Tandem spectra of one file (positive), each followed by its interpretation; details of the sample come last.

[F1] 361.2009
strong (>30%): 95.0492 [C6H7O+] 95.0855 [C7H11+] 123.0441 [C7H7O2+] 203.1431 [C14H19O+] 297.1847 [C20H25O2+ (CH2O2 + H2O lost)] 315.1953 [C20H27O3+ (CH2O2 lost)] 325.1798 [C21H25O3+ (2 H2O lost)] 343.1903 [C21H27O4+ (H2O lost)] 361.2002 [precursor]
medium (5-30%): 81.0699 [C6H9+] 107.0855 [C8H11+] 109.1012 [C8H13+] 119.0856 [C9H11+] 121.1012 [C9H13+] 133.1012 [C10H13+] 141.0546 [C7H9O3+] 145.1012 [C11H13+] 147.1168 [C11H15+] 155.0703 [C8H11O3+] 173.1326 [C13H17+] 175.1118 [C12H15O+] 175.1481 [C13H19+] 185.1324 [C14H17+] 187.1483 [C14H19+] 189.1639 [C14H21+] 201.0910 [C13H13O2+] 201.1274 [C14H17O+] 203.1068 [C13H15O2+] 215.1430 [C15H19O+] 219.1010 [C13H15O3+] 221.1171 [C13H17O3+] 221.1530 [C14H21O2+] 279.1743 [C20H23O+ (CH6O4 lost)] 307.1691 [C21H23O2+ (3 H2O lost)] 343.2269 344.1935
Call: Ion formula C21H29O5+; adduct and structure open. Class: Prenol lipids. It comes off at 4.6 min.

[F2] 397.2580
strong (>30%): 139.0390 [C7H7O3+] 153.0547 [C8H9O3+] 357.1673 379.2481 [C22H35O5+ (H2O lost)]
medium (5-30%): 69.0700 [C5H9+] 71.0493 [C4H7O+] 81.0700 [C6H9+] 93.0700 [C7H9+] 95.0856 [C7H11+] 107.0856 [C8H11+] 109.1012 [C8H13+] 119.0856 [C9H11+] 121.1012 [C9H13+] 123.0441 [C7H7O2+] 123.1169 [C9H15+] 127.1118 [C8H15O+] 133.1013 [C10H13+] 135.1169 [C10H15+] 147.1170 [C11H15+] 153.1274 [C10H17O+] 161.0961 [C11H13O+] 163.0753 [C10H11O2+] 177.0525 179.1068 [C11H15O2+] 189.0911 [C12H13O2+] 189.1639 [C14H21+] 197.1324 [C15H17+] 203.1052 225.1275 243.1379 275.1638 311.2008 [C21H27O2+ (CH10O4 lost)] 329.2115 [C21H29O3+ (CH8O3 lost)] 347.2218 [C21H31O4+ (CH6O2 lost)] 361.2377 [C22H33O4+ (2 H2O lost)] 380.2520
Call: Ion formula C22H37O6+; adduct and structure open. It comes off at 4.6 min.

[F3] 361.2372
strong (>30%): 95.0492 [C6H7O+] 109.1013 [C8H13+] 121.1012 [C9H13+] 123.0441 [C7H7O2+] 155.0704 [C8H11O3+] 187.1483 [C14H19+] 189.1639 [C14H21+] 311.2006 [C21H27O2+ (CH6O2 lost)] 343.2267 [C22H31O3+ (H2O lost)] 361.2375 [precursor]
medium (5-30%): 81.0700 [C6H9+] 95.0856 [C7H11+] 105.0700 [C8H9+] 107.0856 [C8H11+] 119.0856 [C9H11+] 125.0598 [C7H9O2+] 127.1118 [C8H15O+] 133.1012 [C10H13+] 145.1012 [C11H13+] 147.1169 [C11H15+] 159.1168 [C12H15+] 171.1168 [C13H15+] 185.0963 [C13H13O+] 201.1639 [C15H21+] 203.1068 [C13H15O2+] 203.1432 [C14H19O+] 225.1275 231.1381 [C15H19O2+] 235.1328 [C14H19O3+] 243.1380 [C16H19O2+] 257.1537 [C17H21O2+] 263.1644 [C16H23O3+ (C6H10O lost)] 283.2058 [C20H27O+ (C2H6O3 lost)] 293.1900 [C21H25O+ (CH8O3 lost)] 325.2159 [C22H29O2+ (2 H2O lost)] 344.2299
Call: Ion formula C22H33O4+; adduct and structure open. It comes off at 4.8 min.

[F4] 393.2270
strong (>30%): 83.0491 [C5H7O+] 95.0492 [C6H7O+] 107.0855 [C8H11+] 109.1012 [C8H13+] 119.0856 [C9H11+] 123.0441 [C7H7O2+] 139.0390 [C7H7O3+] 147.1169 [C11H15+] 153.0546 [C8H9O3+] 175.1481 [C13H19+] 201.0911 [C13H13O2+] 203.1431 [C14H19O+] 221.1534 [C14H21O2+] 297.1845 [C20H25O2+ (C2H8O4 lost)] 307.1692 [C21H23O2+ (CH10O4 lost)] 325.1797 [C21H25O3+ (CH8O3 lost)] 337.0066 339.1953 [C22H27O3+ (3 H2O lost)] 343.1903 [C21H27O4+ (CH6O2 lost)] 346.0191 357.2060 [C22H29O4+ (2 H2O lost)] 375.2168 [C22H31O5+ (H2O lost)] 393.2279 [precursor]
medium (5-30%): 81.0699 [C6H9+] 95.0855 [C7H11+] 121.1012 [C9H13+] 133.1012 [C10H13+] 145.1012 [C11H13+] 149.0234 [C8H5O3+] 155.0702 [C8H11O3+] 159.1168 [C12H15+] 187.1483 [C14H19+] 271.1328 279.1746 [C20H23O+] 287.2005 [C19H27O2+] 315.1947 [C20H27O3+ (C2H6O3 lost)]
Call: Ion formula C22H33O6+; adduct and structure open. It comes off at 4.7 min.

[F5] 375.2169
strong (>30%): 69.0701 [C5H9+] 81.0699 [C6H9+] 93.0700 [C7H9+] 95.0492 [C6H7O+] 95.0856 [C7H11+] 107.0856 [C8H11+] 109.1013 [C8H13+] 119.0857 [C9H11+] 121.1013 [C9H13+] 123.0441 [C7H7O2+] 133.1013 [C10H13+] 145.1013 [C11H13+] 147.1170 [C11H15+] 159.1169 [C12H15+] 187.1482 [C14H19+] 203.1431 [C14H19O+] 213.1278 [C15H17O+] 309.1848 [C21H25O2+ (CH6O3 lost)] 341.1740 [C21H25O4+ (CH6O lost)] 341.2112 359.1843 [C21H27O5+ (CH4 lost)] 359.2219
medium (5-30%): 85.0285 [C4H5O2+] 105.0700 [C8H9+] 125.0962 [C8H13O+] 155.0703 [C8H11O3+] 157.1013 [C12H13+] 161.0598 [C10H9O2+] 173.0962 [C12H13O+] 173.1325 [C13H17+] 185.1325 [C14H17+] 201.1276 [C14H17O+] 201.1640 [C15H21+] 221.1536 [C14H21O2+] 313.1795 [C20H25O3+ (C2H6O2 lost)] 327.1955 [C21H27O3+ (CH4O2 lost)]
Call: Ion formula C22H31O5+; adduct and structure open. Possibly an in-source product of F4. It comes off at 4.7 min.

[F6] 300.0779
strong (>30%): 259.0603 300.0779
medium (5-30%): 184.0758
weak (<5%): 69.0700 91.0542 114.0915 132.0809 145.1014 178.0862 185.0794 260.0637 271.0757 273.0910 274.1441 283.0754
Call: No confident match or formula. It comes off at 4.6 min.

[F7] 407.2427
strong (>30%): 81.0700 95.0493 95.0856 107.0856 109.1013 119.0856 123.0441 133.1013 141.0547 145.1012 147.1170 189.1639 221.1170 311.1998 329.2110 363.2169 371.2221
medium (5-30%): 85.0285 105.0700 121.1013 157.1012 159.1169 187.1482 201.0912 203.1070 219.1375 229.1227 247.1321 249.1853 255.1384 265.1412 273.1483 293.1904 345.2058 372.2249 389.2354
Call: Not annotated. It comes off at 4.7 min.

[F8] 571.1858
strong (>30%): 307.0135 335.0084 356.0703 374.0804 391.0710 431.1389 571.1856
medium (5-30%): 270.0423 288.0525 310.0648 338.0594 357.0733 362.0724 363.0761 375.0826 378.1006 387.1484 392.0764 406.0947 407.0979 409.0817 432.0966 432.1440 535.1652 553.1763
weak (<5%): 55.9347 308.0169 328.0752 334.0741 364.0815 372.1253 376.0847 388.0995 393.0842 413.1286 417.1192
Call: Unknown. It comes off at 4.7 min.

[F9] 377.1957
strong (>30%): 95.0855 [C7H11+] 107.0855 [C8H11+] 109.1012 [C8H13+] 123.0441 [C7H7O2+] 133.1013 [C10H13+] 141.0547 [C7H9O3+] 161.0597 [C10H9O2+] 161.1324 [C12H17+] 177.0910 [C11H13O2+] 217.1221 [C14H17O2+] 341.1737 [C21H25O4+ (2 H2O lost)] 359.1842 [C21H27O5+ (H2O lost)] 377.1951 [precursor]
medium (5-30%): 81.0699 [C6H9+] 93.0699 [C7H9+] 95.0492 [C6H7O+] 105.0699 [C8H9+] 119.0855 [C9H11+] 145.1012 [C11H13+] 147.1169 [C11H15+] 159.1169 [C12H15+] 161.0960 [C11H13O+] 169.0496 [C8H9O4+] 179.0704 [C10H11O3+] 187.1482 [C14H19+] 189.1275 [C13H17O+] 199.1118 [C14H15O+] 205.0860 [C12H13O3+] 207.1375 [C13H19O2+] 217.0872 285.1483 [C18H21O3+ (C3H8O3 lost)] 295.1696 [C20H23O2+ (CH6O4 lost)] 309.1848 313.1803 [C20H25O3+ (CH2O2 + H2O lost)] 323.1634 [C21H23O3+ (3 H2O lost)] 359.2227
Call: Ion formula C21H29O6+; adduct and structure open. It comes off at 4.6 min.

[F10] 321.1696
strong (>30%): 123.0441 [C7H7O2+] 163.1118 [C11H15O+] 181.1224 [C11H17O2+] 267.1381 [C18H19O2+ (3 H2O lost)] 285.1486 [C18H21O3+ (2 H2O lost)] 303.1591 [C18H23O4+ (H2O lost)] 321.1696 [precursor]
medium (5-30%): 95.0492 [C6H7O+] 99.0442 [C5H7O2+] 119.0855 [C9H11+] 121.1012 [C9H13+] 133.1013 [C10H13+] 141.0547 [C7H9O3+] 145.1012 [C11H13+] 161.0962 [C11H13O+] 164.1152 175.1118 [C12H15O+] 179.1067 [C11H15O2+] 193.1224 [C12H17O2+] 221.1329 [C17H17+] 225.1274 [C16H17O+ (C2H8O4 lost)] 239.1431 [C17H19O+ (CH6O4 lost)] 243.1378 [C16H19O2+ (C2H6O3 lost)] 249.1274 [C18H17O+ (H8O4 lost)] 257.1537 [C17H21O2+ (CH2O2 + H2O lost)] 286.1521 304.1627
weak (<5%): 81.0335 [C5H5O+] 121.0649 [C8H9O+] 159.0806 [C11H11O+] 173.0961 [C12H13O+] 197.1325 [C15H17+] 223.1119 [C16H15O+ (C2H10O4 lost)] 231.0653 268.1415 275.1640 [C17H23O3+ (CH2O2 lost)]
Call: Likely formula C18H24O5 ([M+H]+, ion C18H25O5+). It comes off at 4.7 min.
Structure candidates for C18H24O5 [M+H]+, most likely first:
CC12CCC3C(CCC4(O)C(O)C(=O)C=CC34O)C1CCC2=O 0.04
Tricycloalternarene L, CC(CCC(=O)O)C1=CCC2(C)OC3=C(CC12)C(=O)CCC3O 0.03
Tricycloalternarene a, CC(CCC(=O)O)C1=CCC2(C)OC3=C(CC12)C(=O)C(O)CC3 0.03
other 0.90

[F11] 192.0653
strong (>30%): 174.0551 [C10H8NO2+ (H2O lost)] 192.0652 [precursor]
medium (5-30%): 133.1013
weak (<5%): 79.0544 93.0698 99.0441 105.0701 107.0857 108.0445 113.9638 119.0491 119.0855 131.0857 135.0806 145.1014 146.0600 147.1170 150.0550 150.0910 151.0388 152.0707 161.0484 163.0754 173.0959 175.0587 175.1120
Call: Ion formula C10H10NO3+; adduct and structure open. It comes off at 4.8 min.

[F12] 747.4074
strong (>30%): 385.1984 [C21H30NaO5+]
medium (5-30%): 245.1514 [C14H22NaO2+] 386.2020
weak (<5%): 163.0366 [C7H8NaO3+] 246.1551 357.1674 [C19H26NaO5+] 392.0673 413.1935 [C22H30NaO6+] 448.1281
Call: Ion formula C42H60NaO10+; adduct and structure open. Class: Naphthopyrans. It comes off at 4.8 min.

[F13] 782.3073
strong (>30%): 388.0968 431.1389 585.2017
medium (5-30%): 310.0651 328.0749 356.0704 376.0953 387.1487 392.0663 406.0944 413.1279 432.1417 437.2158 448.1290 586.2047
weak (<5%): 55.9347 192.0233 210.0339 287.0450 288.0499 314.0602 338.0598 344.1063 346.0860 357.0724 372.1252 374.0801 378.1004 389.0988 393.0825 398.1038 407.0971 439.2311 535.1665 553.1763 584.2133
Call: Unassigned. It comes off at 4.7 min.

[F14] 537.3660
strong (>30%): 100.1121 [C6H14N+] 182.1177 [C10H16NO2+] 184.1333 [C10H18NO2+] 212.1282 [C11H18NO3+] 452.3119 [C24H42N3O5+ (C4H7NO lost)] 537.3651 [precursor]
medium (5-30%): 58.0655 [C3H8N+] 70.0652 [C4H8N+] 325.2122 [C17H29N2O4+] 410.2648 [C21H36N3O5+]
weak (<5%): 69.0699 101.1154 114.0551 145.1336 153.0783 183.1212 185.1369 213.1313 213.1596 269.1861 297.1812 297.2172 [C16H29N2O3+] 356.2543 382.2705 [C20H36N3O4+] 453.3154 509.3691
Call: Likely formula C28H48N4O6 ([M+H]+, ion C28H49N4O6+). Class: Peptidomimetics. It comes off at 4.6 min.

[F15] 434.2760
strong (>30%): 134.0965 [C9H12N+] 143.0816 [C6H11N2O2+] 304.1656 [C16H22N3O3+] 417.2495 [C22H33N4O4+ (NH3 lost)]
medium (5-30%): 58.0655 [C3H8N+] 115.0867 [C5H11N2O+] 135.1001 162.0915 [C10H12NO+] 219.1129 [C12H15N2O2+] 238.1551 [C12H20N3O2+] 256.1658 [C12H22N3O3+] 314.1861 [C18H24N3O2+] 329.1862 [C19H25N2O3+] 378.0507 418.2522
weak (<5%): 86.0965 144.0848 171.1494 180.1020 [C10H14NO2+] 190.0866 191.1181 199.1445 [C10H19N2O2+] 210.1602 [C11H20N3O+] 223.1324 239.1585 247.1806 [C15H23N2O+] 258.1479 273.1229 275.1763 303.1697 305.1687 332.1970 360.2278 [C20H30N3O3+ (C2H6N2O lost)] 416.2373
Call: Likely formula C22H32N4O4 ([M+NH4]+, ion C22H36N5O4+). Class: Carboxylic acids and derivatives. It comes off at 4.6 min.

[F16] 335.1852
strong (>30%): 95.0492 [C6H7O+] 121.1012 [C9H13+] 123.0441 [C7H7O2+] 155.0703 [C8H11O3+] 161.0961 [C11H13O+] 163.1117 [C11H15O+] 181.1223 [C11H17O2+] 239.1431 [C17H19O+ (C2H8O4 lost)] 257.1537 [C17H21O2+ (C2H6O3 lost)] 267.1381 [C18H19O2+ (CH8O3 lost)] 285.1485 [C18H21O3+ (CH6O2 lost)] 317.1745 [C19H25O4+ (H2O lost)] 335.1852 [precursor]
medium (5-30%): 99.0441 [C5H7O2+] 119.0856 [C9H11+] 125.0597 [C7H9O2+] 133.1012 [C10H13+] 145.1012 [C11H13+] 159.0805 [C11H11O+] 164.1152 173.0959 [C12H13O+] 175.1118 [C12H15O+] 179.1067 [C11H15O2+] 193.1223 [C12H17O2+] 197.1327 [C15H17+] 221.1325 [C17H17+] 223.1119 [C16H15O+] 225.1274 [C16H17O+] 238.9713 243.1379 [C16H19O2+ (C3H8O3 lost)] 249.1274 [C18H17O+ (CH10O4 lost)] 268.1415 286.1523 293.9933 299.1642 [C19H23O3+ (2 H2O lost)] 303.1590 [C18H23O4+ (CH4O lost)]
Call: Ion formula C19H27O5+; adduct and structure open. It comes off at 4.7 min.

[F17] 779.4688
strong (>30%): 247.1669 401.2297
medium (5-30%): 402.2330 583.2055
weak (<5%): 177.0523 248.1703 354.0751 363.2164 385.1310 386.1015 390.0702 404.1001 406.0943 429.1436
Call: Unknown. It comes off at 4.8 min.

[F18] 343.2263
strong (>30%): 95.0491 [C6H7O+] 109.1012 [C8H13+] 123.0440 [C7H7O2+] 145.1012 [C11H13+] 155.0703 [C8H11O3+] 187.1481 [C14H19+] 189.1637 [C14H21+] 343.2265 [precursor]
medium (5-30%): 67.0543 [C5H7+] 81.0335 [C5H5O+] 81.0699 [C6H9+] 95.0855 [C7H11+] 105.0699 [C8H9+] 107.0855 [C8H11+] 119.0855 [C9H11+] 125.0597 [C7H9O2+] 133.1012 [C10H13+] 147.1168 [C11H15+] 157.1010 [C12H13+] 159.1168 [C12H15+] 185.1325 [C14H17+] 188.1539 190.1671 199.1481 [C15H19+] 201.1638 [C15H21+] 203.1430 [C14H19O+] 235.1320 [C14H19O3+] 265.1950 [C20H25+ (C2H6O3 lost)] 283.2054 [C20H27O+ (C2H4O2 lost)] 293.1899 [C21H25O+ (CH6O2 lost)] 311.2004 [C21H27O2+ (CH4O lost)] 325.2158 [C22H29O2+ (H2O lost)]
weak (<5%): 127.0754 [C7H11O2+] 225.1275 [C16H17O+] 251.1429 261.1484 [C16H21O3+ (C6H10 lost)]
Call: Ion formula C22H31O3+; adduct and structure open. It comes off at 4.8 min.

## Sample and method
Sample origin: Alternaria
Instrument: Q Exactive
Method: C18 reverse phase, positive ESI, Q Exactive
Extract: ethyl acetate
Time: 3 weeks
Material: fungal culture extract
Project: Chemical and Genetic Fungal Diversity
Repository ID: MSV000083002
